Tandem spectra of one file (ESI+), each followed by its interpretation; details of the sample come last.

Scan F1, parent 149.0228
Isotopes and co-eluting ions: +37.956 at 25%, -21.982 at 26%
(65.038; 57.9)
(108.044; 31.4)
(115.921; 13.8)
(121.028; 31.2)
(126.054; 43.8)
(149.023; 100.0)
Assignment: Composition C8H5O3+; not identified further. Estimated probability 1.00. RT = 1.4 min Collision energy 35.
Peaks: 65.038: C5H5+; 121.028: C7H5O2+; 149.023: precursor

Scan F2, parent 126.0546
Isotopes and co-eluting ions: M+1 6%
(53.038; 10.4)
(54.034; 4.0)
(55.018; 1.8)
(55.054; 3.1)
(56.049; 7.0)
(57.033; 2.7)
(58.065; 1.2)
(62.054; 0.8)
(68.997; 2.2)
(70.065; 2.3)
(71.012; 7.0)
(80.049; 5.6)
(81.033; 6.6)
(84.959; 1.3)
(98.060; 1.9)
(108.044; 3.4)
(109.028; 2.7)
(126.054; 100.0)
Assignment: Composition C6H8NO2+; not identified further. Estimated probability 1.00. RT = 1.4 min Collision energy 35.
Peaks: 53.038: C4H5+; 54.034: C3H4N+; 55.018: C3H3O+; 55.054: C4H7+; 56.049: C3H6N+; 57.033: C3H5O+; 68.997: C3HO2+; 70.065: C4H8N+; 71.012: C3H3O2+; 80.049: C5H6N+; 81.033: C5H5O+; 98.060: C5H8NO+; 108.044: C6H6NO+; 109.028: C6H5O2+; 126.054: precursor

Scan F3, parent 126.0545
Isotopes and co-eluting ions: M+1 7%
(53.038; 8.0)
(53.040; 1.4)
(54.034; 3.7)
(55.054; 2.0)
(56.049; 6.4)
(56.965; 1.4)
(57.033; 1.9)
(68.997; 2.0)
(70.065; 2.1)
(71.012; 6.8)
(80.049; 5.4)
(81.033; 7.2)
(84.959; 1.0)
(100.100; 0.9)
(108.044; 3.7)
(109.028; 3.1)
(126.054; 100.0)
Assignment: Composition C6H8NO2+; not identified further. Estimated probability 1.00. RT = 1.4 min Collision energy 35.
Peaks: 53.038: C4H5+; 54.034: C3H4N+; 55.054: C4H7+; 56.049: C3H6N+; 57.033: C3H5O+; 68.997: C3HO2+; 70.065: C4H8N+; 71.012: C3H3O2+; 80.049: C5H6N+; 81.033: C5H5O+; 108.044: C6H6NO+; 109.028: C6H5O2+; 126.054: precursor

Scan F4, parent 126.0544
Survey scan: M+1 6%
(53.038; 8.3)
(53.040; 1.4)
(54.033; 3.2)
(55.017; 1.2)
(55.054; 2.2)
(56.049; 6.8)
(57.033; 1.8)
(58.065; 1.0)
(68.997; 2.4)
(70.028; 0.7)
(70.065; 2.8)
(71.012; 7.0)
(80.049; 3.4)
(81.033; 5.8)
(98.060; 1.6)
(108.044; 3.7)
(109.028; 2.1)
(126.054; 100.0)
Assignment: Composition C6H8NO2+; not identified further. Estimated probability 1.00. RT = 1.5 min Collision energy 35.
Peaks: 53.038: C4H5+; 54.033: C3H4N+; 55.017: C3H3O+; 55.054: C4H7+; 56.049: C3H6N+; 57.033: C3H5O+; 68.997: C3HO2+; 70.028: C3H4NO+; 70.065: C4H8N+; 71.012: C3H3O2+; 80.049: C5H6N+; 81.033: C5H5O+; 98.060: C5H8NO+; 108.044: C6H6NO+; 109.028: C6H5O2+; 126.054: precursor

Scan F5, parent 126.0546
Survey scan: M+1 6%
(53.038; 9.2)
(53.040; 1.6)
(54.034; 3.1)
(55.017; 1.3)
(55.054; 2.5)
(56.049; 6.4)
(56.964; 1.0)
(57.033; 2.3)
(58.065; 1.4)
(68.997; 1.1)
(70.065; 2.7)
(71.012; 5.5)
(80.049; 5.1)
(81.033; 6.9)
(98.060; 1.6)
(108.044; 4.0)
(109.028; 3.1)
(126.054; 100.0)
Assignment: Composition C6H8NO2+; not identified further. Estimated probability 1.00. RT = 1.5 min Collision energy 35.
Peaks: 53.038: C4H5+; 54.034: C3H4N+; 55.017: C3H3O+; 55.054: C4H7+; 56.049: C3H6N+; 57.033: C3H5O+; 68.997: C3HO2+; 70.065: C4H8N+; 71.012: C3H3O2+; 80.049: C5H6N+; 81.033: C5H5O+; 98.060: C5H8NO+; 108.044: C6H6NO+; 109.028: C6H5O2+; 126.054: precursor

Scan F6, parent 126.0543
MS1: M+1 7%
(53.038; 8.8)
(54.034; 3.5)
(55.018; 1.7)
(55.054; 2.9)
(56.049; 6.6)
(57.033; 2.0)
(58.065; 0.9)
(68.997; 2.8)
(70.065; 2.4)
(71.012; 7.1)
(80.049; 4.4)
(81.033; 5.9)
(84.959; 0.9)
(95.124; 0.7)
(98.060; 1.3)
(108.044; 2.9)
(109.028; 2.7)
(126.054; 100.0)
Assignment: Composition C6H8NO2+; not identified further. Estimated probability 1.00. RT = 1.6 min Collision energy 35.
Peaks: 53.038: C4H5+; 54.034: C3H4N+; 55.018: C3H3O+; 55.054: C4H7+; 56.049: C3H6N+; 57.033: C3H5O+; 68.997: C3HO2+; 70.065: C4H8N+; 71.012: C3H3O2+; 80.049: C5H6N+; 81.033: C5H5O+; 98.060: C5H8NO+; 108.044: C6H6NO+; 109.028: C6H5O2+; 126.054: precursor

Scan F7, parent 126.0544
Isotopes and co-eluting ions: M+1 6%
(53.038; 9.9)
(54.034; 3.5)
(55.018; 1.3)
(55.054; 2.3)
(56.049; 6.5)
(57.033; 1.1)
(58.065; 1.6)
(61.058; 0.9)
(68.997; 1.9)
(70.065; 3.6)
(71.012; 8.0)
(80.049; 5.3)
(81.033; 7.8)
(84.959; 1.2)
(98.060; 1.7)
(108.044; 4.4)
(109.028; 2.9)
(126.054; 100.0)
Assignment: Ion C6H8NO2+, likely [M+H]+ of C6H7NO2; structure open. Estimated probability 0.99. RT = 1.7 min Collision energy 35.
Peaks: 53.038: C4H5+; 54.034: C3H4N+; 55.018: C3H3O+; 55.054: C4H7+; 56.049: C3H6N+; 57.033: C3H5O+; 68.997: C3HO2+; 70.065: C4H8N+; 71.012: C3H3O2+; 80.049: C5H6N+; 81.033: C5H5O+; 98.060: C5H8NO+; 108.044: C6H6NO+; 109.028: C6H5O2+; 126.054: precursor
Ranked candidates for C6H7NO2 [M+H]+: 2-methyl-4H-1,4-oxazepin-5-one, CC1=CNC(=O)C=CO1: 6%; Cc1occc(=O)c1N (in silico): 4%; Cc1c(N)occc1=O (in silico): 3%; something else: 87%

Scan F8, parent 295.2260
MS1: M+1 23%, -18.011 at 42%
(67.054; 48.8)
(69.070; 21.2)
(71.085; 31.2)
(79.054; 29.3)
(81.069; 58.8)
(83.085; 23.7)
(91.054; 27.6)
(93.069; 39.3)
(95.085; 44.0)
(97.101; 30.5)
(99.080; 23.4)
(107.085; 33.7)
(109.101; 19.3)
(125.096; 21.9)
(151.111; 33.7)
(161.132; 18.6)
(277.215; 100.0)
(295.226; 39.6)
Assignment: Composition C18H31O3+; not identified further. Estimated probability 1.00. RT = 1.7 min Collision energy 35.
Peaks: 67.054: C5H7+; 69.070: C5H9+; 71.085: C5H11+; 79.054: C6H7+; 81.069: C6H9+; 83.085: C6H11+; 91.054: C7H7+; 93.069: C7H9+; 95.085: C7H11+; 97.101: C7H13+; 99.080: C6H11O+; 107.085: C8H11+; 109.101: C8H13+; 125.096: C8H13O+; 151.111: C10H15O+; 161.132: C12H17+; 277.215: C18H29O2+; 295.226: precursor

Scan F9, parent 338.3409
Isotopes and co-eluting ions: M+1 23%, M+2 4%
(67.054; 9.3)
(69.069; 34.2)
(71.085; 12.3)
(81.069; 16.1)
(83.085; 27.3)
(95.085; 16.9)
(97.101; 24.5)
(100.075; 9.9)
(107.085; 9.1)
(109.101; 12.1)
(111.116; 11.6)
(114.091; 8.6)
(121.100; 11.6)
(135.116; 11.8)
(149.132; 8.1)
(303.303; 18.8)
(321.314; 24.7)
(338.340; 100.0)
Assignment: [M+H]+ of FA 22:1 amide, C22H43NO; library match, given at the level the spectrum supports. The chain is known only by its carbons and double bonds. RT = 1.7 min Collision energy 35.
Peaks: 67.054: C5H7+; 69.069: C5H9+; 71.085: C5H11+; 81.069: C6H9+; 83.085: C6H11+; 95.085: C7H11+; 97.101: C7H13+; 100.075: C5H10NO+; 107.085: C8H11+; 109.101: C8H13+; 111.116: C8H15+; 114.091: C6H12NO+; 121.100: C9H13+; 135.116: C10H15+; 149.132: C11H17+; 303.303: C22H39+; 321.314: C22H41O+; 338.340: precursor

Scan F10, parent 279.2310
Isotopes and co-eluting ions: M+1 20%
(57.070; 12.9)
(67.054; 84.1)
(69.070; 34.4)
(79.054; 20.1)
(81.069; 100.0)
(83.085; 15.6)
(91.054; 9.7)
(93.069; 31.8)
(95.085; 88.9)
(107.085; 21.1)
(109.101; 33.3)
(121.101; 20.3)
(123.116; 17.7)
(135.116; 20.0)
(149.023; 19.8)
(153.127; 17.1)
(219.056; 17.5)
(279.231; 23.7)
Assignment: Composition C18H31O2+; not identified further. Estimated probability 1.00. RT = 1.7 min Collision energy 35.
Peaks: 57.070: C4H9+; 67.054: C5H7+; 69.070: C5H9+; 79.054: C6H7+; 81.069: C6H9+; 83.085: C6H11+; 91.054: C7H7+; 93.069: C7H9+; 95.085: C7H11+; 107.085: C8H11+; 109.101: C8H13+; 121.101: C9H13+; 123.116: C9H15+; 135.116: C10H15+; 153.127: C10H17O+; 279.231: precursor

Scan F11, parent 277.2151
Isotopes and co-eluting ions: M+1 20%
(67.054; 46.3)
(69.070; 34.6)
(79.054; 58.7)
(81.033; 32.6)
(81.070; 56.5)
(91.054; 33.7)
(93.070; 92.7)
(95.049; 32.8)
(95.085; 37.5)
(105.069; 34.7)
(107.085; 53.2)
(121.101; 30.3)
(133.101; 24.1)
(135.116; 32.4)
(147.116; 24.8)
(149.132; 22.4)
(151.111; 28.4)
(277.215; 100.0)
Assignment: Composition C18H29O2+; not identified further. Estimated probability 1.00. RT = 1.7 min Collision energy 35.
Peaks: 67.054: C5H7+; 69.070: C5H9+; 79.054: C6H7+; 81.033: C5H5O+; 81.070: C6H9+; 91.054: C7H7+; 93.070: C7H9+; 95.049: C6H7O+; 95.085: C7H11+; 105.069: C8H9+; 107.085: C8H11+; 121.101: C9H13+; 133.101: C10H13+; 135.116: C10H15+; 147.116: C11H15+; 149.132: C11H17+; 151.111: C10H15O+; 277.215: precursor

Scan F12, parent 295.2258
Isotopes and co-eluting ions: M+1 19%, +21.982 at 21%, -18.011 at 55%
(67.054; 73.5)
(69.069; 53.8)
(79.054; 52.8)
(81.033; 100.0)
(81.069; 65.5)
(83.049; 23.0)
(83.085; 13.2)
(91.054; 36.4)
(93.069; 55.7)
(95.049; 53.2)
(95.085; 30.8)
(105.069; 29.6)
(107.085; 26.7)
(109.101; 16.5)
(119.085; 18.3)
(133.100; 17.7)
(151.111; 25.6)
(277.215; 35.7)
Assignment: Composition C18H31O3+; not identified further. Estimated probability 1.00. RT = 1.7 min Collision energy 35.
Peaks: 67.054: C5H7+; 69.069: C5H9+; 79.054: C6H7+; 81.033: C5H5O+; 81.069: C6H9+; 83.049: C5H7O+; 83.085: C6H11+; 91.054: C7H7+; 93.069: C7H9+; 95.049: C6H7O+; 95.085: C7H11+; 105.069: C8H9+; 107.085: C8H11+; 109.101: C8H13+; 119.085: C9H11+; 133.100: C10H13+; 151.111: C10H15O+; 277.215: C18H29O2+

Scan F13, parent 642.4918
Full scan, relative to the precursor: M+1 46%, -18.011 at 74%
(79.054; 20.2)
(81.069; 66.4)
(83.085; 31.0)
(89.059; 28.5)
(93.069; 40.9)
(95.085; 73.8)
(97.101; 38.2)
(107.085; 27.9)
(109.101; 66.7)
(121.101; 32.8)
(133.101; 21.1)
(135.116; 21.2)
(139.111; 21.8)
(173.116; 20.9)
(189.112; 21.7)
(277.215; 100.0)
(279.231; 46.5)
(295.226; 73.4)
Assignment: Tentative composition C36H68NO8+. Estimated probability 0.81. RT = 1.7 min Collision energy 35.
Peaks: 79.054: C6H7+; 81.069: C6H9+; 83.085: C6H11+; 93.069: C7H9+; 95.085: C7H11+; 97.101: C7H13+; 107.085: C8H11+; 109.101: C8H13+; 121.101: C9H13+; 133.101: C10H13+; 135.116: C10H15+; 139.111: C9H15O+; 173.116: C9H17O3+; 189.112: C9H17O4+; 277.215: C18H29O2+; 279.231: C18H31O2+; 295.226: C18H31O3+

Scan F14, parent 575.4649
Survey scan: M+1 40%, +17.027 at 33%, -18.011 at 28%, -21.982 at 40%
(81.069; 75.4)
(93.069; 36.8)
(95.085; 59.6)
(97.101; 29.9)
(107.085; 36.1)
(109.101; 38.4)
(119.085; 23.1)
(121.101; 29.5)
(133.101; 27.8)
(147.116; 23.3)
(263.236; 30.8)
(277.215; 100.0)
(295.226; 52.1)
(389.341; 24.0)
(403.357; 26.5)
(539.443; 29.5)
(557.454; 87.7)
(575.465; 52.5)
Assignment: Tentative composition C36H63O5+. Estimated probability 0.78. RT = 1.7 min Collision energy 35.
Peaks: 81.069: C6H9+; 93.069: C7H9+; 95.085: C7H11+; 97.101: C7H13+; 107.085: C8H11+; 109.101: C8H13+; 119.085: C9H11+; 121.101: C9H13+; 133.101: C10H13+; 147.116: C11H15+; 263.236: C18H31O+; 277.215: C18H29O2+; 295.226: C18H31O3+; 389.341: C26H45O2+; 539.443: C36H59O3+; 557.454: C36H61O4+; 575.465: precursor

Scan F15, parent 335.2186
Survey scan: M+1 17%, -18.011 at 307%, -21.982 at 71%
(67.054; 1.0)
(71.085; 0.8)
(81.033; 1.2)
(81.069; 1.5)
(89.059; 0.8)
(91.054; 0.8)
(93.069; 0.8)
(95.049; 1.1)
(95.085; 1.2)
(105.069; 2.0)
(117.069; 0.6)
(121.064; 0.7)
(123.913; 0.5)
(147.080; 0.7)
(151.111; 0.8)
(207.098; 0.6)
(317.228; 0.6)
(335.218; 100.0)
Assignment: Composition C18H32NaO4+; not identified further. This ion alone may not settle the call. Estimated probability 0.96. RT = 1.8 min Collision energy 35.
Peaks: 67.054: C5H7+; 71.085: C5H11+; 81.033: C5H5O+; 81.069: C6H9+; 91.054: C7H7+; 93.069: C7H9+; 95.049: C6H7O+; 95.085: C7H11+; 105.069: C8H9+; 117.069: C9H9+; 121.064: C8H9O+; 147.080: C10H11O+; 151.111: C10H15O+; 207.098: C10H16NaO3+; 335.218: precursor

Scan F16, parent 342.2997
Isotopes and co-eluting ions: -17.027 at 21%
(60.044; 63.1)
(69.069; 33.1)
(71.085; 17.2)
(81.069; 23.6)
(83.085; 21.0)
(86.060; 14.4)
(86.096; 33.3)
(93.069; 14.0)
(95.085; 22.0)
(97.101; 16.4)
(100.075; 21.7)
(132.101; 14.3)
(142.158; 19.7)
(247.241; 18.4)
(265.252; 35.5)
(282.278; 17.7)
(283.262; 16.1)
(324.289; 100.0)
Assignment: Ion C20H40NO3+, likely [M+H]+ of C20H39NO3; structure open. Estimated probability 0.95. RT = 1.8 min Collision energy 35.
Peaks: 60.044: C2H6NO+; 69.069: C5H9+; 71.085: C5H11+; 81.069: C6H9+; 83.085: C6H11+; 86.060: C4H8NO+; 86.096: C5H12N+; 93.069: C7H9+; 95.085: C7H11+; 97.101: C7H13+; 100.075: C5H10NO+; 132.101: C6H14NO2+; 142.158: C9H20N+; 247.241: C18H31+; 265.252: C18H33O+; 282.278: C18H36NO+; 283.262: C18H35O2+; 324.289: C20H38NO2+

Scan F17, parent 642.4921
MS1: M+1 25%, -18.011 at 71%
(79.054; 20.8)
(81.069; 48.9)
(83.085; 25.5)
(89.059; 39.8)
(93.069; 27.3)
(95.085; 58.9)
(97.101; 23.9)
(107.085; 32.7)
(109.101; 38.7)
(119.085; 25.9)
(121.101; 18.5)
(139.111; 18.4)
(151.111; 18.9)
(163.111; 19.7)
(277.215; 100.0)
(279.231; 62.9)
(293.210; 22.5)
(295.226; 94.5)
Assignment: Tentative composition C36H68NO8+. Estimated probability 0.81. RT = 1.8 min Collision energy 35.
Peaks: 79.054: C6H7+; 81.069: C6H9+; 83.085: C6H11+; 93.069: C7H9+; 95.085: C7H11+; 97.101: C7H13+; 107.085: C8H11+; 109.101: C8H13+; 119.085: C9H11+; 121.101: C9H13+; 139.111: C9H15O+; 151.111: C10H15O+; 163.111: C11H15O+; 277.215: C18H29O2+; 279.231: C18H31O2+; 293.210: C18H29O3+; 295.226: C18H31O3+

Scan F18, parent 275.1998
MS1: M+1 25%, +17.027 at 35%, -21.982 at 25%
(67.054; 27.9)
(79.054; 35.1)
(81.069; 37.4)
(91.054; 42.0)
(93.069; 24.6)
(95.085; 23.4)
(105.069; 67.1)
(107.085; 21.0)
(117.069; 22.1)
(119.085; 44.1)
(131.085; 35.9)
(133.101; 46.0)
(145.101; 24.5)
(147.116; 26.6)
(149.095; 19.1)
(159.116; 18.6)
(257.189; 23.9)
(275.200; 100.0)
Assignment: Composition C18H27O2+; not identified further. Class: Fatty Acyls. Estimated probability 1.00. RT = 1.8 min Collision energy 35.
Peaks: 67.054: C5H7+; 79.054: C6H7+; 81.069: C6H9+; 91.054: C7H7+; 93.069: C7H9+; 95.085: C7H11+; 105.069: C8H9+; 107.085: C8H11+; 117.069: C9H9+; 119.085: C9H11+; 131.085: C10H11+; 133.101: C10H13+; 145.101: C11H13+; 147.116: C11H15+; 149.095: C10H13O+; 159.116: C12H15+; 257.189: C18H25O+; 275.200: precursor

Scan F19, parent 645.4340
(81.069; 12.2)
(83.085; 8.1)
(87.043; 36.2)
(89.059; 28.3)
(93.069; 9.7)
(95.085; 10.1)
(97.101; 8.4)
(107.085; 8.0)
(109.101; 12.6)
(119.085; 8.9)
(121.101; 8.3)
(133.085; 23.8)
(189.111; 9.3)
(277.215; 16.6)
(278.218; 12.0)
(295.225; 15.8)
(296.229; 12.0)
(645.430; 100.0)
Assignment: Ion C38H61O8+; neutral C38H60O8, RDBE 9; structure open. RT = 1.8 min Collision energy 35.
Peaks: 81.069: C6H9+; 83.085: C6H11+; 87.043: C4H7O2+; 93.069: C7H9+; 95.085: C7H11+; 97.101: C7H13+; 107.085: C8H11+; 109.101: C8H13+; 119.085: C9H11+; 121.101: C9H13+; 189.111: C9H17O4+; 277.215: C18H29O2+; 295.225: C18H31O3+; 645.430: precursor

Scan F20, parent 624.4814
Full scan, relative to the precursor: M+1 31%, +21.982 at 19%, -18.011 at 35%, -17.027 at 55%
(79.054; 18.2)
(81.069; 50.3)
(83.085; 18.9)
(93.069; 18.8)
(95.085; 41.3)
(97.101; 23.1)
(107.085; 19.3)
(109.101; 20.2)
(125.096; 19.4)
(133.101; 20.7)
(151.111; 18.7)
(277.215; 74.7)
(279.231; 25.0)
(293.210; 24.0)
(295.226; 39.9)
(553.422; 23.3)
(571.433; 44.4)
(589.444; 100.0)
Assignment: Ion C36H66NO7+, likely [M+NH4]+ of C36H62O7; structure open. Estimated probability 0.92. RT = 1.8 min Collision energy 35.
Peaks: 79.054: C6H7+; 81.069: C6H9+; 83.085: C6H11+; 93.069: C7H9+; 95.085: C7H11+; 97.101: C7H13+; 107.085: C8H11+; 109.101: C8H13+; 125.096: C8H13O+; 133.101: C10H13+; 151.111: C10H15O+; 277.215: C18H29O2+; 279.231: C18H31O2+; 293.210: C18H29O3+; 295.226: C18H31O3+; 553.422: C36H57O4+; 571.433: C36H59O5+; 589.444: C36H61O6+

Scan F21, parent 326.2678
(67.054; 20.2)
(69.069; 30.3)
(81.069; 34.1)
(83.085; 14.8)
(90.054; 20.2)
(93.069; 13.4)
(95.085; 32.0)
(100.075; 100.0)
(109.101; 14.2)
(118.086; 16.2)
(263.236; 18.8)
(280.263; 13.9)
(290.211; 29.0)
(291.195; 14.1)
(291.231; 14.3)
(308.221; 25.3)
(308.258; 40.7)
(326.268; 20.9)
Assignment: Composition C19H36NO3+; not identified further. Estimated probability 0.99. RT = 1.8 min Collision energy 35.
Peaks: 67.054: C5H7+; 69.069: C5H9+; 81.069: C6H9+; 83.085: C6H11+; 90.054: C3H8NO2+; 93.069: C7H9+; 95.085: C7H11+; 100.075: C5H10NO+; 109.101: C8H13+; 118.086: C5H12NO2+; 263.236: C18H31O+; 291.231: C19H31O2+; 308.258: C19H34NO2+; 326.268: precursor

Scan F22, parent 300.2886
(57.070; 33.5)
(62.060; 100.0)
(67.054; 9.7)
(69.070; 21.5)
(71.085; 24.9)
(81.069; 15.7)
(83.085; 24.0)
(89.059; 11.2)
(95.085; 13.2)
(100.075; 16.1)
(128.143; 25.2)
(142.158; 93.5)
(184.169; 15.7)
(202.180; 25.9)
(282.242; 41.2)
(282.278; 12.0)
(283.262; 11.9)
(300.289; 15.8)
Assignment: Ion C18H38NO2+, likely [M+H]+ of C18H37NO2; structure open. Estimated probability 0.99. RT = 1.8 min Collision energy 35.
Peaks: 57.070: C4H9+; 62.060: C2H8NO+; 67.054: C5H7+; 69.070: C5H9+; 71.085: C5H11+; 81.069: C6H9+; 83.085: C6H11+; 95.085: C7H11+; 100.075: C5H10NO+; 128.143: C8H18N+; 142.158: C9H20N+; 184.169: C11H22NO+; 202.180: C11H24NO2+; 282.278: C18H36NO+; 283.262: C18H35O2+; 300.289: precursor
Ranked candidates for C18H37NO2 [M+H]+: Palmitoylethanolamide, CCCCCCCCCCCCCCCC(=O)NCCO: 14%; something else: 86%

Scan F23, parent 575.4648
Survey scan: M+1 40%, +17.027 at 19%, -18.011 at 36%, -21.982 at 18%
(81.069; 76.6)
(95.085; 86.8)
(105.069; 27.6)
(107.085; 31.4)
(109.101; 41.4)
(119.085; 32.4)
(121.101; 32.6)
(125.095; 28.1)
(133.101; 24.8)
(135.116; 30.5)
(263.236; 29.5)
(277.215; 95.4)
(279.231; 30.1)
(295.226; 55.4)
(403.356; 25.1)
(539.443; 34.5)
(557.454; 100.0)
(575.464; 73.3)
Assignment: Tentative composition C36H63O5+. Estimated probability 0.78. RT = 1.8 min Collision energy 35.
Peaks: 81.069: C6H9+; 95.085: C7H11+; 105.069: C8H9+; 107.085: C8H11+; 109.101: C8H13+; 119.085: C9H11+; 121.101: C9H13+; 125.095: C8H13O+; 133.101: C10H13+; 135.116: C10H15+; 263.236: C18H31O+; 277.215: C18H29O2+; 279.231: C18H31O2+; 295.226: C18H31O3+; 403.356: C27H47O2+; 539.443: C36H59O3+; 557.454: C36H61O4+; 575.464: precursor

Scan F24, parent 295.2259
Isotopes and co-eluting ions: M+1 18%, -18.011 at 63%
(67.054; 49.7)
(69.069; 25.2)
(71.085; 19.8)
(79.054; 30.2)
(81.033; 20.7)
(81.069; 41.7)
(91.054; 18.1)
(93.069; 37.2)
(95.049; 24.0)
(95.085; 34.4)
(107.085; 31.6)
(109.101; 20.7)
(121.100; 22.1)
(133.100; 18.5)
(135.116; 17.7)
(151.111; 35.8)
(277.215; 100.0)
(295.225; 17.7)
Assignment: Composition C18H31O3+; not identified further. Estimated probability 1.00. RT = 1.8 min Collision energy 35.
Peaks: 67.054: C5H7+; 69.069: C5H9+; 71.085: C5H11+; 79.054: C6H7+; 81.033: C5H5O+; 81.069: C6H9+; 91.054: C7H7+; 93.069: C7H9+; 95.049: C6H7O+; 95.085: C7H11+; 107.085: C8H11+; 109.101: C8H13+; 121.100: C9H13+; 133.100: C10H13+; 135.116: C10H15+; 151.111: C10H15O+; 277.215: C18H29O2+; 295.225: precursor

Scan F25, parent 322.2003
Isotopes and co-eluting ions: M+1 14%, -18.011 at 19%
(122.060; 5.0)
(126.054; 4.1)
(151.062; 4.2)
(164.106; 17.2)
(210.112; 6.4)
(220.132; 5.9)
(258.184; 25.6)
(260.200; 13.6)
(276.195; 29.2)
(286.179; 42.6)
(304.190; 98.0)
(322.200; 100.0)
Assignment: Ion C18H28NO4+, likely [M+H]+ of C18H27NO4; structure open. Estimated probability 0.96. RT = 1.8 min Collision energy 35.
Peaks: 122.060: C7H8NO+; 126.054: C6H8NO2+; 164.106: C10H14NO+; 210.112: C11H16NO3+; 220.132: C13H18NO2+; 258.184: C17H24NO+; 260.200: C17H26NO+; 276.195: C17H26NO2+; 286.179: C18H24NO2+; 304.190: C18H26NO3+; 322.200: precursor

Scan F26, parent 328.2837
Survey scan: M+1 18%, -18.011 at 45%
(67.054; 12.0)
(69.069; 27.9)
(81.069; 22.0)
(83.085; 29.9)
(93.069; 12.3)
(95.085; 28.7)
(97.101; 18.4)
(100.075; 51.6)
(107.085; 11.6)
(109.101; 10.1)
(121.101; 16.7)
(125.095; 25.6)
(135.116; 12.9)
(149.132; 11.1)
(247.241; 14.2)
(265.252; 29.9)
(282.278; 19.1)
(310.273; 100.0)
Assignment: Composition C19H38NO3+; not identified further. Estimated probability 1.00. RT = 1.8 min Collision energy 35.
Peaks: 67.054: C5H7+; 69.069: C5H9+; 81.069: C6H9+; 83.085: C6H11+; 93.069: C7H9+; 95.085: C7H11+; 97.101: C7H13+; 100.075: C5H10NO+; 107.085: C8H11+; 109.101: C8H13+; 121.101: C9H13+; 125.095: C8H13O+; 135.116: C10H15+; 149.132: C11H17+; 247.241: C18H31+; 265.252: C18H33O+; 282.278: C18H36NO+; 310.273: C19H36NO2+

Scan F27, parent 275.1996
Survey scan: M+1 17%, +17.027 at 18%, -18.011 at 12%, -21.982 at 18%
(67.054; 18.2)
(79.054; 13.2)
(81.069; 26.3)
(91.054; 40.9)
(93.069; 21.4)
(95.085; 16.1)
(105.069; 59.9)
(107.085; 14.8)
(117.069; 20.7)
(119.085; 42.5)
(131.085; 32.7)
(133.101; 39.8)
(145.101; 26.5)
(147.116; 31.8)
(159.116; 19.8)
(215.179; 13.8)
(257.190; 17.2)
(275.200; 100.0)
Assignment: Composition C18H27O2+; not identified further. May be an in-source fragment. Estimated probability 1.00. RT = 1.8 min Collision energy 35.
Peaks: 67.054: C5H7+; 79.054: C6H7+; 81.069: C6H9+; 91.054: C7H7+; 93.069: C7H9+; 95.085: C7H11+; 105.069: C8H9+; 107.085: C8H11+; 117.069: C9H9+; 119.085: C9H11+; 131.085: C10H11+; 133.101: C10H13+; 145.101: C11H13+; 147.116: C11H15+; 159.116: C12H15+; 215.179: C16H23+; 257.190: C18H25O+; 275.200: precursor

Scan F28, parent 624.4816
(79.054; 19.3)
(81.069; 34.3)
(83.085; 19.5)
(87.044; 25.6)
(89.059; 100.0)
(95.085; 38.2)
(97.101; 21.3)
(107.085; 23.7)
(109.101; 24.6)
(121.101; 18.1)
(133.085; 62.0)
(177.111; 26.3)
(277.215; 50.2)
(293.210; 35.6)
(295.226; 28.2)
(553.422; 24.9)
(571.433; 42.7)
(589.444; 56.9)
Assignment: Ion C36H66NO7+, likely [M+NH4]+ of C36H62O7; structure open. Estimated probability 0.91. RT = 1.8 min Collision energy 35.
Peaks: 79.054: C6H7+; 81.069: C6H9+; 83.085: C6H11+; 87.044: C4H7O2+; 95.085: C7H11+; 97.101: C7H13+; 107.085: C8H11+; 109.101: C8H13+; 121.101: C9H13+; 277.215: C18H29O2+; 293.210: C18H29O3+; 295.226: C18H31O3+; 553.422: C36H57O4+; 571.433: C36H59O5+; 589.444: C36H61O6+

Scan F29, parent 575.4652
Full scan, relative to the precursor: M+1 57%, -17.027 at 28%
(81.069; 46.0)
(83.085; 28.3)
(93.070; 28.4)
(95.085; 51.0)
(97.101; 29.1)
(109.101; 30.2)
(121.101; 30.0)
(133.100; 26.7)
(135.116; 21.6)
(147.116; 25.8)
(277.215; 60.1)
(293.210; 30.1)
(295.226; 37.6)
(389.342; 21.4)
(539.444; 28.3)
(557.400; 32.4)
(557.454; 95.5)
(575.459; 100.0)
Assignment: Tentative composition C36H63O5+. Estimated probability 0.78. RT = 1.8 min Collision energy 35.
Peaks: 81.069: C6H9+; 83.085: C6H11+; 93.070: C7H9+; 95.085: C7H11+; 97.101: C7H13+; 109.101: C8H13+; 121.101: C9H13+; 133.100: C10H13+; 135.116: C10H15+; 147.116: C11H15+; 277.215: C18H29O2+; 293.210: C18H29O3+; 295.226: C18H31O3+; 539.444: C36H59O3+; 557.454: C36H61O4+; 575.459: precursor

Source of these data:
Source: Homo sapiens
Acquired on: Obitrap ID-X Tribrid
Decomposition stage: Skeletonised
Time: 872 days post-mortem
Method: HILIC, positive ESI, metabolomics
Clinical group: deceased body donor
Material: tibial bone
Project: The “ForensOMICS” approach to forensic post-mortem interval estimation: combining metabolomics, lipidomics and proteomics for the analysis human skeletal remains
